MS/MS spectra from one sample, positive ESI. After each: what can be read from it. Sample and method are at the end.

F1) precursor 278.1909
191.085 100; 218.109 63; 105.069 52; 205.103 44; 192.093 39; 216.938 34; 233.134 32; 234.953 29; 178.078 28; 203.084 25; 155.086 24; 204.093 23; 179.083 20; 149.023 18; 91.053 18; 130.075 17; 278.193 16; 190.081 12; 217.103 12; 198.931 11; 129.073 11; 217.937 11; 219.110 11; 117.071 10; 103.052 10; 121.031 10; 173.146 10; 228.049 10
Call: Ion formula C20H24N+; adduct and structure open. Class: Dibenzocycloheptenes. Retention 2.4 min.
Peak assignments: 105.069 C8H9+; 117.071 C9H9+; 155.086 C12H11+; 178.078 C14H10+•; 191.085 C15H11+ (loss of C5H13N); 192.093 C15H12+•; 204.093 C16H12+•; 205.103 C16H13+ (loss of C4H11N); 218.109 C17H14+•; 233.134 C18H17+ (loss of C2H7N); 278.193 precursor

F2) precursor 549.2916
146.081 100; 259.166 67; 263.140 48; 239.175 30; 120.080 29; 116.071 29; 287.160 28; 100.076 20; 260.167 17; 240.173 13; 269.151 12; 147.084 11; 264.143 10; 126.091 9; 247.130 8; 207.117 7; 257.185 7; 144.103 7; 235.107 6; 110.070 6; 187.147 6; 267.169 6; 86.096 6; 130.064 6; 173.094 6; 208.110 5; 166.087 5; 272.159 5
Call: Likely formula C27H40N4O8 ([M+H]+, ion C27H41N4O8+). Retention 3.5 min.
Peak assignments: 86.096 C5H12N+; 100.076 C5H10NO+; 116.071 C5H10NO2+; 120.080 C8H10N+; 144.103 C7H14NO2+; 146.081 C6H12NO3+; 166.087 C9H12NO2+; 173.094 C7H13N2O3+; 207.117 C16H15+; 235.107 C12H15N2O3+; 239.175 C13H23N2O2+; 247.130 C10H19N2O5+; 259.166 C12H23N2O4+; 263.140 C14H19N2O3+; 269.151 C13H21N2O4+; 287.160 C13H23N2O5+

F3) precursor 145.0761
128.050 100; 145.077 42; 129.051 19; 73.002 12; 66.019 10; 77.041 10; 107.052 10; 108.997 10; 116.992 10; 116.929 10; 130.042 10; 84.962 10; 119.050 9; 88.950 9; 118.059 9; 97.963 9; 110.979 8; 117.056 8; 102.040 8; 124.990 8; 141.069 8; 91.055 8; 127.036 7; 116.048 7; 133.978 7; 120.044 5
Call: Likely formula C9H8N2 ([M+H]+, ion C9H9N2+). Retention 2.8 min.
Peak assignments: 91.055 C7H7+ (loss of C2H2N2); 128.050 C9H6N+ (loss of NH3); 145.077 precursor
Candidates for C9H8N2 [M+H]+, with the chance of each: 4-Aminoquinoline, Nc1ccnc2ccccc12: 0.10; 3-Aminoquinoline, Nc1cnc2ccccc2c1: 0.06; 1H-pyrrolo[2,3-d]azocine, C1=CN=CC=c2[nH]ccc2=C1: 0.05; something else: 0.79

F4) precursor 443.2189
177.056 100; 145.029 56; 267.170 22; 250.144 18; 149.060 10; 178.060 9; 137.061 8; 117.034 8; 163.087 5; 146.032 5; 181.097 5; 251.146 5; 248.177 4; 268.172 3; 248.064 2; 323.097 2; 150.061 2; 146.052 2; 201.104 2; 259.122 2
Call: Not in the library, but it fragments like Diferuloyl putrescine (COc1cc(C=CC(=O)NCCCCNC(=O)C=Cc2ccc(O)c(OC)c2)ccc1O) offset by +2.0157 = +H2. Ion C24H31N2O6+, neutral C24H30N2O6. The link is tentative. Retention 3.9 min.
Peak assignments: 117.034 C8H5O+; 145.029 C9H5O2+; 149.060 C9H9O2+; 177.056 C10H9O3+; 250.144 C14H20NO3+; 267.170 C14H23N2O3+

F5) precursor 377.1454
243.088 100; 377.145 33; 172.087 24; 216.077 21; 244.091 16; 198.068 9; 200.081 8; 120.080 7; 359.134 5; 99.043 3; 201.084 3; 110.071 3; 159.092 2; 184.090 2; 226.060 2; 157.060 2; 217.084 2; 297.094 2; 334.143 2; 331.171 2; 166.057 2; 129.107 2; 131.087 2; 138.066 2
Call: Formula C17H20N4O6, ion [M+H]+. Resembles Riboflavin (Cc1cc2nc3c(=O)[nH]c(=O)nc-3n(CC(O)C(O)C(O)CO)c2cc1C) but not peak for peak; possibly an isomer. Retention 2.8 min.
Peak assignments: 157.060 C6H9N2O3+; 172.087 C10H10N3+; 216.077 C11H10N3O2+; 217.084 C8H13N2O5+; 226.060 C12H8N3O2+; 377.145 precursor

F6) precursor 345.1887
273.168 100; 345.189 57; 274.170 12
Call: Likely formula C15H30O7 ([M+Na]+, ion C15H30NaO7+). Retention 3.8 min.
Peak assignments: 273.168 C12H26NaO5+ (loss of C3H4O2); 345.189 precursor
Candidates for C15H30O7 [M+Na]+, with the chance of each: CC(O)COC(C)COC(C)COC(C)COCCC(=O)O: 0.22; CC(O)COC(C)COC(C)COC(C)COC(C)C(=O)O (in silico): 0.12; CCCCOCCOCCOCCOCCOCCC(=O)O: 0.07; something else: 0.59

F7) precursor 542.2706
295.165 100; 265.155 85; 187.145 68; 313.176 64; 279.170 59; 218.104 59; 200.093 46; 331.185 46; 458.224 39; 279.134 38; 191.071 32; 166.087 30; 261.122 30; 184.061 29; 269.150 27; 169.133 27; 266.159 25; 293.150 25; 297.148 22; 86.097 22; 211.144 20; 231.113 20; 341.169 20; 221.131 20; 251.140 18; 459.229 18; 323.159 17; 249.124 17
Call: Likely formula C25H39N3O10 ([M+H]+, ion C25H40N3O10+). Retention 3.1 min.
Peak assignments: 86.097 C5H12N+; 166.087 C9H12NO2+; 169.133 C9H17N2O+; 184.061 C8H10NO4+; 187.145 C9H19N2O2+; 191.071 C11H11O3+; 200.093 C9H14NO4+; 211.144 C11H19N2O2+; 218.104 C9H16NO5+; 221.131 C12H17N2O2+; 231.113 C13H15N2O2+; 249.124 C13H17N2O3+; 251.140 C13H19N2O3+; 265.155 C14H21N2O3+; 269.150 C13H21N2O4+; 279.134 C14H19N2O4+; 279.170 C15H23N2O3+; 293.150 C15H21N2O4+; 295.165 C15H23N2O4+; 313.176 C15H25N2O5+; 458.224 C21H34N2O9+•
Candidates for C25H39N3O10 [M+H]+, with the chance of each: CC(C)CC(NC(=O)C(NCC(=O)C(O)C(O)C(O)CO)C(C)O)C(=O)NC(Cc1ccccc1)C(=O)O (in silico): 0.18; CCC(C)C(NC(=O)C(NCC(=O)C(O)C(O)C(O)CO)C(C)O)C(=O)NC(Cc1ccccc1)C(=O)O (in silico): 0.03; something else: 0.79

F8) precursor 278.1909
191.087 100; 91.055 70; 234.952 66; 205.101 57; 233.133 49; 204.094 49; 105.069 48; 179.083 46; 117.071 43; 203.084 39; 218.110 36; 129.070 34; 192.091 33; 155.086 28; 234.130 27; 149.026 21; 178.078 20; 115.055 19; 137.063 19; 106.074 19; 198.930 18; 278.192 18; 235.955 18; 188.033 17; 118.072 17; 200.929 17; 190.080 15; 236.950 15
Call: Ion formula C20H24N+; adduct and structure open. Class: Dibenzocycloheptenes. Retention 1.3 min.
Peak assignments: 91.055 C7H7+; 105.069 C8H9+; 115.055 C9H7+; 117.071 C9H9+; 129.070 C10H9+; 155.086 C12H11+; 178.078 C14H10+•; 191.087 C15H11+ (loss of C5H13N); 204.094 C16H12+•; 205.101 C16H13+ (loss of C4H11N); 218.110 C17H14+•; 233.133 C18H17+ (loss of C2H7N); 234.130 C17H16N+ (loss of C3H8); 278.192 precursor

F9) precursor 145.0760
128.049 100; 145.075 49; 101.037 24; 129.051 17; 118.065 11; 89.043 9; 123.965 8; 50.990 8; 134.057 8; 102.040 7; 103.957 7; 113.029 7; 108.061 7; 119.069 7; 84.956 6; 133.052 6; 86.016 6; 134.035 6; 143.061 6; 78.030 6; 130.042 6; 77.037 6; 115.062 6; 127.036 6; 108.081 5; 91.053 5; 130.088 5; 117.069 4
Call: Likely formula C9H8N2 ([M+H]+, ion C9H9N2+). Retention 2.8 min.
Peak assignments: 118.065 C8H8N+ (loss of HCN); 128.049 C9H6N+ (loss of NH3); 145.075 precursor
Candidates for C9H8N2 [M+H]+, with the chance of each: 2-aminoquinoline, Nc1ccc2ccccc2n1: 0.46; 8-Aminoquinoline, Nc1cccc2cccnc12: 0.10; 4-Aminoquinoline, Nc1ccnc2ccccc12: 0.10; something else: 0.34

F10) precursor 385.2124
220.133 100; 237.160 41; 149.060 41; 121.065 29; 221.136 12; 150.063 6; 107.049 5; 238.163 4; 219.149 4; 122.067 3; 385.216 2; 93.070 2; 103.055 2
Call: Ion formula C22H29N2O4+; adduct and structure open. Retention 3.8 min.
Peak assignments: 107.049 C7H7O+; 121.065 C8H9O+; 149.060 C9H9O2+; 219.149 C13H19N2O+; 220.133 C13H18NO2+; 237.160 C13H21N2O2+; 385.216 precursor

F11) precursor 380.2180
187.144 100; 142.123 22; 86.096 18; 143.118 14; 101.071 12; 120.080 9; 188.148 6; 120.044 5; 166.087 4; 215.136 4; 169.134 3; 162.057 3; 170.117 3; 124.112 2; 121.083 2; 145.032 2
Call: Likely formula C19H29N3O5 ([M+H]+, ion C19H30N3O5+). Retention 3.2 min.
Peak assignments: 86.096 C5H12N+; 101.071 C4H9N2O+; 120.044 C7H6NO+; 120.080 C8H10N+; 142.123 C8H16NO+; 143.118 C7H15N2O+; 166.087 C9H12NO2+; 187.144 C9H19N2O2+
Candidates for C19H29N3O5 [M+H]+, with the chance of each: Thr-Ile-Phe, CCC(C)C(NC(=O)C(N)C(C)O)C(=O)NC(Cc1ccccc1)C(=O)O: 0.44; Thr-Leu-Phe, CC(C)CC(NC(=O)C(N)C(C)O)C(=O)NC(Cc1ccccc1)C(=O)O: 0.07; something else: 0.49

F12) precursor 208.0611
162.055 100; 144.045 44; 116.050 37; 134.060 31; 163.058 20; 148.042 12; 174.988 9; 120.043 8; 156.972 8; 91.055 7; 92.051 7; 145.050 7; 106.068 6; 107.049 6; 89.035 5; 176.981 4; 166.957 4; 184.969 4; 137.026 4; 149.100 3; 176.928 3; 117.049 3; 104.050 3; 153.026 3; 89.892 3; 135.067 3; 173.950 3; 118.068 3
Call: Likely formula C10H9NO4 ([M+H]+, ion C10H10NO4+). Retention 1.6 min.
Peak assignments: 91.055 C7H7+; 92.051 C6H6N+; 107.049 C7H7O+; 116.050 C8H6N+ (loss of C2H4O4); 120.043 C7H6NO+ (loss of C3H4O3); 134.060 C8H8NO+ (loss of C2H2O3); 144.045 C9H6NO+ (loss of CH2O2 + H2O); 162.055 C9H8NO2+ (loss of CH2O2)
Candidates for C10H9NO4 [M+H]+, with the chance of each: 2-(7-hydroxy-2-oxo-1,3-dihydroindol-3-yl)acetic acid, O=C(O)CC1C(=O)Nc2c(O)cccc21: 0.14; 2-(6-hydroxy-2-oxo-1,3-dihydroindol-3-yl)acetic acid, O=C(O)CC1C(=O)Nc2cc(O)ccc21: 0.05; 2-(5-hydroxy-2-oxo-1,3-dihydroindol-3-yl)acetic acid, O=C(O)CC1C(=O)Nc2ccc(O)cc21 (in silico): 0.03; something else: 0.78

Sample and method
Organism: Mus musculus
Instrument: maXis
Material: feces
Time: d2 before treamtent
Method: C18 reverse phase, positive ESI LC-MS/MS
Treatment: pHMO in drinking water
Treatment stage: Pre-treatment
MassIVE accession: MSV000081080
